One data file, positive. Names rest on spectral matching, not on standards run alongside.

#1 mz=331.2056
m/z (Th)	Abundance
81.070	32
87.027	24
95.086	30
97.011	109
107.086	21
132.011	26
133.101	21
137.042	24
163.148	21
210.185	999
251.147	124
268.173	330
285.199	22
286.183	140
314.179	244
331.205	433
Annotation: Composition C16H31N2O3S+; not identified further. Confidence 0.96. Eluted at 3.1 min.
Peaks: 331.205: precursor; 314.179: C16H28NO3S+ (NH3 lost); 286.183: C15H28NO2S+ (CH3NO lost); 268.173: C15H26NOS+ (CH5NO2 lost); 251.147: C15H23OS+ (CH8N2O2 lost); 210.185: C13H24NO+; 97.011: C5H5S+

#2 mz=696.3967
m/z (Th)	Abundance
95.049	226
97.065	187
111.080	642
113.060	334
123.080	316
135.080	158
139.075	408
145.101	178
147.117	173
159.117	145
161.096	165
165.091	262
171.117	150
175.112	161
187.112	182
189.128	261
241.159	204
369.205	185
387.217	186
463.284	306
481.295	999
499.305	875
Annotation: [M+NH4]+ of C36H54O12. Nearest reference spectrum arvenin III, CC(C)(O)C=CC(=O)C(C)(O)C1C(O)CC2(C)C3CC=C4C(CC(OC5OC(CO)C(O)C(O)C5O)C(=O)C4(C)C)C3(C)C(=O)CC12C; the fit is partial, so an isomer is as likely. Eluted at 3.2 min.
Peaks: 499.305: C30H43O6+; 387.217: C23H31O5+; 369.205: C23H29O4+; 241.159: C17H21O+; 189.128: C13H17O+; 187.112: C13H15O+; 175.112: C12H15O+; 171.117: C13H15+; 161.096: C11H13O+; 159.117: C12H15+; 147.117: C11H15+; 145.101: C11H13+; 139.075: C8H11O2+; 135.080: C9H11O+; 123.080: C8H11O+; 113.060: C6H9O2+; 111.080: C7H11O+; 97.065: C6H9O+; 95.049: C6H7O+

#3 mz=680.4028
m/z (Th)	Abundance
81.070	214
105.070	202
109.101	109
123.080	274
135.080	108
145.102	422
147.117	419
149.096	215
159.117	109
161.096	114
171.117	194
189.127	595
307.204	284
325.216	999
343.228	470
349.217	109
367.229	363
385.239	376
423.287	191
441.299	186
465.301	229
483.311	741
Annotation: Composition C36H58NO11+; not identified further. Class: Steroids and steroid derivatives. Confidence 0.94. Eluted at 3.3 min.
Peaks: 483.311: C30H43O5+; 441.299: C28H41O4+; 385.239: C24H33O4+; 367.229: C27H29N+•; 349.217: C24H29O2+; 343.228: C22H31O3+; 325.216: C22H29O2+; 307.204: C22H27O+; 189.127: C13H17O+; 171.117: C13H15+; 161.096: C11H13O+; 159.117: C12H15+; 149.096: C10H13O+; 147.117: C11H15+; 145.102: C11H13+; 135.080: C9H11O+; 123.080: C8H11O+; 109.101: C8H13+; 105.070: C8H9+; 81.070: C6H9+

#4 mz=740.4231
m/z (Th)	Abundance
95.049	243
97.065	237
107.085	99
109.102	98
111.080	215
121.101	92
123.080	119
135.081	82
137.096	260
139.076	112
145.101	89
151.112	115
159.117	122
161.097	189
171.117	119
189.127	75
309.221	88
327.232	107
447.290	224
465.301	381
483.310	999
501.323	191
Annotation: C38H62NO13+; most likely C38H58O13 as [M+NH4]+. No structure assigned. Class: Steroids and steroid derivatives. Confidence 0.99. Eluted at 3.4 min.
Peaks: 501.323: C30H45O6+; 483.310: C30H43O5+; 327.232: C22H31O2+; 309.221: C22H29O+; 189.127: C13H17O+; 171.117: C13H15+; 161.097: C11H13O+; 159.117: C12H15+; 151.112: C10H15O+; 145.101: C11H13+; 139.076: C8H11O2+; 137.096: C9H13O+; 135.081: C9H11O+; 123.080: C8H11O+; 121.101: C9H13+; 111.080: C7H11O+; 109.102: C8H13+; 107.085: C8H11+; 97.065: C6H9O+; 95.049: C6H7O+
Structure candidates for C38H58O13 [M+NH4]+, most likely first: CC(=O)OC(C)(C)C=CC(=O)C(C)(O)C1C(O)CC2(C)C3CC=C4C(CC(OC5OC(CO)C(O)C(O)C5O)C(O)C4(C)C)C3(C)C(=O)CC12C 20%; not listed 80%

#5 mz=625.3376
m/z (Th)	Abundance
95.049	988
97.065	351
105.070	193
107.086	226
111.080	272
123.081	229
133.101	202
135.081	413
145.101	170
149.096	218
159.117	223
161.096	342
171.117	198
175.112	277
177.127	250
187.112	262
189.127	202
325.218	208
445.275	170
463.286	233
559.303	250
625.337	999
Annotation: Composition C36H49O9+; not identified further. Confidence 0.91. Eluted at 3.5 min.
Peaks: 625.337: precursor; 463.286: C30H39O4+; 445.275: C30H37O3+; 325.218: C22H29O2+; 189.127: C13H17O+; 187.112: C13H15O+; 177.127: C12H17O+; 175.112: C12H15O+; 171.117: C13H15+; 161.096: C11H13O+; 159.117: C12H15+; 149.096: C10H13O+; 145.101: C11H13+; 135.081: C9H11O+; 133.101: C10H13+; 123.081: C8H11O+; 111.080: C7H11O+; 107.086: C8H11+; 105.070: C8H9+; 97.065: C6H9O+; 95.049: C6H7O+

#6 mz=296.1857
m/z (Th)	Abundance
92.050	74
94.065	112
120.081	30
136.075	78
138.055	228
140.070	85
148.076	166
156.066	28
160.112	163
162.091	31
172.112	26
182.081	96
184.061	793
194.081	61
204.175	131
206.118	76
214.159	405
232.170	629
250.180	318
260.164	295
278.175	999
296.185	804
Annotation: Composition C16H26NO4+; not identified further. Confidence 1.00. Eluted at 3.6 min.
Peaks: 296.185: precursor; 278.175: C16H24NO3+ (H2O lost); 260.164: C16H22NO2+ (2 H2O lost); 250.180: C15H24NO2+ (CH2O2 lost); 232.170: C15H22NO+ (CH2O2 + H2O lost); 214.159: C15H20N+ (CH6O4 lost); 206.118: C12H16NO2+ (C4H10O2 lost); 204.175: C14H22N+ (C2H4O4 lost); 194.081: C10H12NO3+; 184.061: C8H10NO4+; 182.081: C9H12NO3+; 160.112: C11H14N+; 148.076: C9H10NO+; 140.070: C7H10NO2+; 138.055: C7H8NO2+; 136.075: C8H10NO+; 94.065: C6H8N+; 92.050: C6H6N+

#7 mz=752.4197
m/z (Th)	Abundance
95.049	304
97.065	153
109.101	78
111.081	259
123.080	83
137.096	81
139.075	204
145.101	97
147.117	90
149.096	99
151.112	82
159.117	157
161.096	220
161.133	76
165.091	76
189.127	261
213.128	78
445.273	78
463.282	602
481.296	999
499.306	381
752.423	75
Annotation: C39H62NO13+; most likely C39H58O13 as [M+NH4]+. No structure assigned. Class: Steroids and steroid derivatives. Confidence 0.91. Eluted at 3.7 min.
Peaks: 752.423: precursor; 499.306: C30H43O6+; 481.296: C30H41O5+; 213.128: C15H17O+; 189.127: C13H17O+; 165.091: C10H13O2+; 161.133: C12H17+; 161.096: C11H13O+; 159.117: C12H15+; 151.112: C10H15O+; 149.096: C10H13O+; 147.117: C11H15+; 145.101: C11H13+; 139.075: C8H11O2+; 137.096: C9H13O+; 123.080: C8H11O+; 111.081: C7H11O+; 109.101: C8H13+; 97.065: C6H9O+; 95.049: C6H7O+

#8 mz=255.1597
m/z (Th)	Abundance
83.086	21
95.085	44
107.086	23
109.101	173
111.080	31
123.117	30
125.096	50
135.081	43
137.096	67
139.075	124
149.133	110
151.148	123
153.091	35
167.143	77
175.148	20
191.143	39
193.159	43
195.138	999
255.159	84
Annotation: Composition C14H23O4+; not identified further. Confidence 0.99. Eluted at 4.1 min.
Peaks: 255.159: precursor; 195.138: C12H19O2+ (C2H4O2 lost); 193.159: C13H21O+ (CH2O3 lost); 167.143: C11H19O+ (C3H4O3 lost); 151.148: C11H19+; 149.133: C11H17+; 139.075: C8H11O2+; 137.096: C9H13O+; 135.081: C9H11O+; 125.096: C8H13O+; 109.101: C8H13+; 95.085: C7H11+

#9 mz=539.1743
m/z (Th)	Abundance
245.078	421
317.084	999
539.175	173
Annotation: Composition C23H32NaO13+; not identified further. Confidence 0.97. Eluted at 3.0 min.
Peaks: 539.175: precursor; 317.084: C11H18NaO9+; 245.078: C12H14NaO4+

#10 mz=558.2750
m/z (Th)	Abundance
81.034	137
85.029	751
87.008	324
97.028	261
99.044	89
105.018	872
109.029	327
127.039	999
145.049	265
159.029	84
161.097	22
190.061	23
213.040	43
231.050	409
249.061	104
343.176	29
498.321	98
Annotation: C23H44NO14+; most likely C23H40O14 as [M+NH4]+. No structure assigned. Confidence 0.98. Eluted at 3.2 min.
Peaks: 249.061: C9H13O8+; 231.050: C9H11O7+; 213.040: C9H9O6+; 159.029: C6H7O5+; 145.049: C6H9O4+; 127.039: C6H7O3+; 109.029: C6H5O2+; 105.018: C3H5O4+; 99.044: C5H7O2+; 97.028: C5H5O2+; 87.008: C3H3O3+; 85.029: C4H5O2+; 81.034: C5H5O+

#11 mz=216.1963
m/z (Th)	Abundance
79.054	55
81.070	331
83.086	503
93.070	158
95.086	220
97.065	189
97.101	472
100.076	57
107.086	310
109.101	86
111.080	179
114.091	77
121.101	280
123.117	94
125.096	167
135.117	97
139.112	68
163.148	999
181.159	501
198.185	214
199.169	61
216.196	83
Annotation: Composition C12H26NO2+; not identified further. Confidence 1.00. Eluted at 3.4 min.
Peaks: 216.196: precursor; 199.169: C12H23O2+ (NH3 lost); 198.185: C12H24NO+ (H2O lost); 181.159: C12H21O+ (H2O + NH3 lost); 163.148: C12H19+ (2 H2O + NH3 lost); 139.112: C9H15O+ (C3H11NO lost); 135.117: C10H15+ (C2H11NO2 lost); 123.117: C9H15+ (C3H11NO2 lost); 121.101: C9H13+ (C3H13NO2 lost); 114.091: C6H12NO+; 111.080: C7H11O+; 109.101: C8H13+; 107.086: C8H11+; 100.076: C5H10NO+; 97.101: C7H13+; 97.065: C6H9O+; 95.086: C7H11+; 93.070: C7H9+; 83.086: C6H11+; 81.070: C6H9+; 79.054: C6H7+

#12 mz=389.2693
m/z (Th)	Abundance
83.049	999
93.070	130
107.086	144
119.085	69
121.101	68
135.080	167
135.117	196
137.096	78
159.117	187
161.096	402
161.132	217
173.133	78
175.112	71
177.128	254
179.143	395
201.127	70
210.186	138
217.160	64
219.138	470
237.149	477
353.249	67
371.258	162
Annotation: Composition C24H37O4+; not identified further. Confidence 0.99. Eluted at 3.0 min.
Peaks: 371.258: C24H35O3+ (H2O lost); 353.249: C24H33O2+ (2 H2O lost); 237.149: C14H21O3+; 219.138: C14H19O2+; 217.160: C15H21O+; 201.127: C14H17O+; 179.143: C12H19O+; 177.128: C12H17O+; 175.112: C12H15O+; 173.133: C13H17+; 161.132: C12H17+; 161.096: C11H13O+; 159.117: C12H15+; 137.096: C9H13O+; 135.117: C10H15+; 135.080: C9H11O+; 121.101: C9H13+; 119.085: C9H11+; 107.086: C8H11+; 93.070: C7H9+; 83.049: C5H7O+

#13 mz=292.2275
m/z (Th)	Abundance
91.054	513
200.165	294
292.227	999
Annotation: C18H30NO2+; most likely C18H29NO2 as [M+H]+. No structure assigned. Confidence 0.92. Eluted at 3.0 min.
Peaks: 292.227: precursor; 200.165: C11H22NO2+ (C7H8 lost); 91.054: C7H7+

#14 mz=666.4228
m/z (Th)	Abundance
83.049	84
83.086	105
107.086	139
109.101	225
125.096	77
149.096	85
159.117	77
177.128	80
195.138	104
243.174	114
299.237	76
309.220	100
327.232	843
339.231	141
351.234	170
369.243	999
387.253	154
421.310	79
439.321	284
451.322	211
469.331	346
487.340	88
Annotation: C36H60NO10+; most likely C36H56O10 as [M+NH4]+. No structure assigned. Confidence 0.92. Eluted at 3.9 min.
Peaks: 487.340: C30H47O5+; 469.331: C30H45O4+; 439.321: C29H43O3+; 387.253: C24H35O4+; 369.243: C24H33O3+; 351.234: C24H31O2+; 339.231: C23H31O2+; 327.232: C22H31O2+; 299.237: C21H31O+; 243.174: C17H23O+; 195.138: C12H19O2+; 177.128: C12H17O+; 159.117: C12H15+; 149.096: C10H13O+; 125.096: C8H13O+; 109.101: C8H13+; 107.086: C8H11+; 83.086: C6H11+; 83.049: C5H7O+

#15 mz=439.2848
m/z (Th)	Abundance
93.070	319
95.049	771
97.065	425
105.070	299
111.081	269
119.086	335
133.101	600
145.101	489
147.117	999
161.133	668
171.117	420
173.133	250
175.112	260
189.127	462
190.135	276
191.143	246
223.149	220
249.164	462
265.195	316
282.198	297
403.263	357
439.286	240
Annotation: Composition C28H39O4+; not identified further. Class: Steroids and steroid derivatives. Confidence 0.98. Eluted at 3.7 min.
Peaks: 439.286: precursor; 403.263: C28H35O2+ (2 H2O lost); 282.198: C20H26O+•; 265.195: C20H25+; 249.164: C19H21+; 223.149: C17H19+; 191.143: C13H19O+; 190.135: C13H18O+•; 189.127: C13H17O+; 175.112: C12H15O+; 173.133: C13H17+; 171.117: C13H15+; 161.133: C12H17+; 147.117: C11H15+; 145.101: C11H13+; 133.101: C10H13+; 119.086: C9H11+; 111.081: C7H11O+; 105.070: C8H9+; 97.065: C6H9O+; 95.049: C6H7O+; 93.070: C7H9+

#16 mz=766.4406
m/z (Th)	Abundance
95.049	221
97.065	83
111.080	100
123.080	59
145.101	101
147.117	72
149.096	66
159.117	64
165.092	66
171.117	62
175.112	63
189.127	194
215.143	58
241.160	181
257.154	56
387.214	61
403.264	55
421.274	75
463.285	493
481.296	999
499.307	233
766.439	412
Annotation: C40H64NO13+; most likely C40H60O13 as [M+NH4]+. No structure assigned. Confidence 0.93. Eluted at 3.7 min.
Peaks: 766.439: precursor; 499.307: C30H43O6+; 481.296: C30H41O5+; 421.274: C28H37O3+; 403.264: C28H35O2+; 257.154: C17H21O2+; 241.160: C17H21O+; 215.143: C15H19O+; 189.127: C13H17O+; 175.112: C12H15O+; 171.117: C13H15+; 165.092: C10H13O2+; 159.117: C12H15+; 149.096: C10H13O+; 147.117: C11H15+; 145.101: C11H13+; 123.080: C8H11O+; 111.080: C7H11O+; 97.065: C6H9O+; 95.049: C6H7O+

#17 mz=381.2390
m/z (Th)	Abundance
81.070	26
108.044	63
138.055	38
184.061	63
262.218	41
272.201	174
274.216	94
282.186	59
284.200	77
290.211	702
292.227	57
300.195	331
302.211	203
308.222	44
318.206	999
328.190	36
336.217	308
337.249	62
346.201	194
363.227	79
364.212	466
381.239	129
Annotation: Composition C20H33N2O5+; not identified further. Confidence 0.99. Eluted at 3.1 min.
Peaks: 381.239: precursor; 364.212: C20H30NO5+ (NH3 lost); 363.227: C20H31N2O4+ (H2O lost); 346.201: C20H28NO4+ (H2O + NH3 lost); 337.249: C19H33N2O3+ (CO2 lost); 336.217: C19H30NO4+ (CH3NO lost); 318.206: C19H28NO3+ (CH5NO2 lost); 308.222: C18H30NO3+ (C2H3NO2 lost); 302.211: C19H28NO2+ (CH5NO3 lost); 300.195: C19H26NO2+ (CH7NO3 lost); 292.227: C18H30NO2+ (C2H3NO3 lost); 290.211: C18H28NO2+ (C2H5NO3 lost); 284.200: C19H26NO+ (CH7NO4 lost); 282.186: C19H24NO+ (CH9NO4 lost); 274.216: C18H28NO+; 272.201: C18H26NO+; 262.218: C17H28NO+; 184.061: C8H10NO4+; 108.044: C6H6NO+

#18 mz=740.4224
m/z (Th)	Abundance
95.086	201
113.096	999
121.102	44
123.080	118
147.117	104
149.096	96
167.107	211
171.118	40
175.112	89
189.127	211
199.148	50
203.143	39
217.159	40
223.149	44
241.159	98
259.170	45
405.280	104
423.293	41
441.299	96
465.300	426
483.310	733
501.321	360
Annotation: C38H62NO13+; most likely C38H58O13 as [M+NH4]+. No structure assigned. Class: Steroids and steroid derivatives. Confidence 0.99. Eluted at 3.8 min.
Peaks: 501.321: C30H45O6+; 483.310: C30H43O5+; 441.299: C28H41O4+; 405.280: C28H37O2+; 259.170: C17H23O2+; 241.159: C17H21O+; 223.149: C17H19+; 217.159: C15H21O+; 199.148: C15H19+; 189.127: C13H17O+; 175.112: C12H15O+; 167.107: C10H15O2+; 149.096: C10H13O+; 147.117: C11H15+; 123.080: C8H11O+; 121.102: C9H13+; 113.096: C7H13O+; 95.086: C7H11+
Structure candidates for C38H58O13 [M+NH4]+, most likely first: Arvenin II, CC(=O)OC(C)(C)CCC(=O)C(C)(O)C1C(O)CC2(C)C3CC=C4C(CC(OC5OC(CO)C(O)C(O)C5O)C(=O)C4(C)C)C3(C)C(=O)CC12C 26%; not listed 74%

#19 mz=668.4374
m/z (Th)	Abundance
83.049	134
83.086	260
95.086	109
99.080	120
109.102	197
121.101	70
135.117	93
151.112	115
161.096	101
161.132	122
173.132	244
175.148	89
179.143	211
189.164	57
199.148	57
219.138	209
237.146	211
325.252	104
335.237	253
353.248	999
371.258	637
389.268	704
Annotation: C36H62NO10+; most likely C36H58O10 as [M+NH4]+. No structure assigned. Confidence 0.90. Eluted at 3.0 min.
Peaks: 389.268: C24H37O4+; 371.258: C24H35O3+; 353.248: C24H33O2+; 335.237: C24H31O+; 325.252: C23H33O+; 219.138: C14H19O2+; 199.148: C15H19+; 189.164: C14H21+; 179.143: C12H19O+; 175.148: C13H19+; 173.132: C13H17+; 161.132: C12H17+; 161.096: C11H13O+; 151.112: C10H15O+; 135.117: C10H15+; 121.101: C9H13+; 109.102: C8H13+; 99.080: C6H11O+; 95.086: C7H11+; 83.086: C6H11+; 83.049: C5H7O+

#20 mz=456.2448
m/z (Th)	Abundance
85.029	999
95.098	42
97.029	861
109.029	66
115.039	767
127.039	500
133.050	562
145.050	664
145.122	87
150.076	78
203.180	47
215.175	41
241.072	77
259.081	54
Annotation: C19H38NO11+; most likely C19H34O11 as [M+NH4]+. No structure assigned. Confidence 0.98. Eluted at 2.8 min.
Peaks: 241.072: C11H13O6+; 203.180: C15H23+; 150.076: C5H12NO4+; 145.122: C8H17O2+; 145.050: C6H9O4+; 133.050: C5H9O4+; 127.039: C6H7O3+; 115.039: C5H7O3+; 109.029: C6H5O2+; 97.029: C5H5O2+; 85.029: C4H5O2+

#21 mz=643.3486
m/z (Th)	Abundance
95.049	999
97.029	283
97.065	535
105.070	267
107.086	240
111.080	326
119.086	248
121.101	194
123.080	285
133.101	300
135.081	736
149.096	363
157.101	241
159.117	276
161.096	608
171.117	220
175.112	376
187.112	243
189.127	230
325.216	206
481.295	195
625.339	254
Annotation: Composition C36H51O10+; not identified further. Class: Steroids and steroid derivatives. Confidence 0.94. Eluted at 3.4 min.
Peaks: 625.339: C36H49O9+ (H2O lost); 481.295: C30H41O5+; 325.216: C22H29O2+; 189.127: C13H17O+; 187.112: C13H15O+; 175.112: C12H15O+; 171.117: C13H15+; 161.096: C11H13O+; 159.117: C12H15+; 157.101: C12H13+; 149.096: C10H13O+; 135.081: C9H11O+; 133.101: C10H13+; 123.080: C8H11O+; 121.101: C9H13+; 119.086: C9H11+; 111.080: C7H11O+; 107.086: C8H11+; 105.070: C8H9+; 97.065: C6H9O+; 97.029: C5H5O2+; 95.049: C6H7O+

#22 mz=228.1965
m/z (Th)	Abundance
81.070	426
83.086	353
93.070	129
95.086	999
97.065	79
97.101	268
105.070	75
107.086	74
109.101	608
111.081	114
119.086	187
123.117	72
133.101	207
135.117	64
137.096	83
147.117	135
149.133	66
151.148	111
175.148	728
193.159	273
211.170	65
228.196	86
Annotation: Composition C13H26NO2+; not identified further. Class: Fatty Acyls. Confidence 1.00. Eluted at 4.1 min.
Peaks: 228.196: precursor; 211.170: C13H23O2+ (NH3 lost); 193.159: C13H21O+ (H2O + NH3 lost); 175.148: C13H19+ (2 H2O + NH3 lost); 151.148: C11H19+ (C2H7NO2 lost); 149.133: C11H17+ (C2H9NO2 lost); 147.117: C11H15+ (C2H11NO2 lost); 135.117: C10H15+ (C3H11NO2 lost); 133.101: C10H13+ (C3H13NO2 lost); 123.117: C9H15+; 119.086: C9H11+; 111.081: C7H11O+; 109.101: C8H13+; 107.086: C8H11+; 105.070: C8H9+; 97.101: C7H13+; 97.065: C6H9O+; 95.086: C7H11+; 93.070: C7H9+; 83.086: C6H11+; 81.070: C6H9+

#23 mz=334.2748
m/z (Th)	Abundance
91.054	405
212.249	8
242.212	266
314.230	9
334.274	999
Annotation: Composition C21H36NO2+; not identified further. Confidence 0.98. Eluted at 3.9 min.
Peaks: 334.274: precursor; 242.212: C14H28NO2+ (C7H8 lost); 91.054: C7H7+
Structure candidates, most likely first: benzyl-(2-decoxy-2-oxoethyl)-dimethylazanium, CCCCCCCCCCOC(=O)C[N+](C)(C)Cc1ccccc1 as [M]+ 30%; benzyl N-tridecylcarbamate, CCCCCCCCCCCCCNC(=O)OCc1ccccc1 as [M+H]+ 14%; benzyl-dimethyl-(3-nonoxy-3-oxopropyl)azanium, CCCCCCCCCOC(=O)CC[N+](C)(C)Cc1ccccc1 as [M]+ 9%; not listed 47%

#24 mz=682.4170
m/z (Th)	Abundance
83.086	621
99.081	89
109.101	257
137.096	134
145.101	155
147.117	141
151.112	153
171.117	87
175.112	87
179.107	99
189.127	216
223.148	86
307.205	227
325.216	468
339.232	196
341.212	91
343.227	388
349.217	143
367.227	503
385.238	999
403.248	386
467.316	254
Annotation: C36H60NO11+; most likely C36H56O11 as [M+NH4]+. No structure assigned. Class: Steroids and steroid derivatives. Confidence 0.99. Eluted at 3.2 min.
Peaks: 403.248: C24H35O5+; 385.238: C24H33O4+; 367.227: C24H31O3+; 349.217: C24H29O2+; 343.227: C22H31O3+; 341.212: C22H29O3+; 339.232: C23H31O2+; 325.216: C22H29O2+; 307.205: C22H27O+; 223.148: C17H19+; 189.127: C13H17O+; 179.107: C11H15O2+; 175.112: C12H15O+; 171.117: C13H15+; 151.112: C10H15O+; 147.117: C11H15+; 145.101: C11H13+; 137.096: C9H13O+; 109.101: C8H13+; 99.081: C6H11O+; 83.086: C6H11+

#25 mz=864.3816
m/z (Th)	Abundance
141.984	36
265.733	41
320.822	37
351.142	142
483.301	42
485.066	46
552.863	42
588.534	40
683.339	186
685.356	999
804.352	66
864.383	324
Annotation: Unassigned. Eluted at 3.0 min.

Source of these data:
Sample origin: Cucumis melo
Mass spectrometer: Q Exactive
Study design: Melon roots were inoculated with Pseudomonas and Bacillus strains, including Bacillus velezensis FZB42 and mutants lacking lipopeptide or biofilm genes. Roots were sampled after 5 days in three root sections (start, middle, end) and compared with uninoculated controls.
Preparation in this study: Melon root extracts analysed by LC-MS/MS on a Q Exactive; root sections start, middle and end sampled 5 days after bacterization.
Time: 5 days
Material: root, end section
Data set: bacterized roots
